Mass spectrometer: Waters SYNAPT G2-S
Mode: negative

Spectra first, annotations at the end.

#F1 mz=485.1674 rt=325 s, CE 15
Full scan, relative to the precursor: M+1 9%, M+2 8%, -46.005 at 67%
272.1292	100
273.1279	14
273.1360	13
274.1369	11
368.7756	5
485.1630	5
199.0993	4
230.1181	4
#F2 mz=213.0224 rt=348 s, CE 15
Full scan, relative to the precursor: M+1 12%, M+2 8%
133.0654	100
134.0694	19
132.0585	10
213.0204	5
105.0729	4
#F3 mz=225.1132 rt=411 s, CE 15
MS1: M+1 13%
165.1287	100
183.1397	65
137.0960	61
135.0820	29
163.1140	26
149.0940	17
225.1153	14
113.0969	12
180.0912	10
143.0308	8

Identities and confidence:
F1 (485.1674): The ion is C22H29O12-. This ion alone may not settle the call.
Annotated peaks: 199.0993: C10H15O4-; 273.1279: C20H17O-; 273.1360: C13H21O6-; 485.1630: precursor
F2 (213.0224): Likely formula C9H10O4S ([M-H]-, ion C9H9O4S-). Likely class: Organic sulfuric acids and derivatives.
Annotated peaks: 133.0654: C9H9O- (SO3 lost); 213.0204: precursor
Candidates for C9H10O4S [M-H]-, with the chance of each: (4-prop-1-enylphenyl) hydrogen sulfate, CC=Cc1ccc(OS(=O)(=O)O)cc1 (in silico) (0.07); (3-prop-2-enylphenyl) hydrogen sulfate, C=CCc1cccc(OS(=O)(=O)O)c1 (0.04); other (0.89)
F3 (225.1132): The ion is C12H17O4-.
Annotated peaks: 113.0969: C7H13O- (C5H4O3 lost); 135.0820: C9H11O- (C3H6O3 lost); 137.0960: C9H13O- (C3H4O3 lost); 163.1140: C11H15O- (CH2O3 lost); 225.1153: precursor
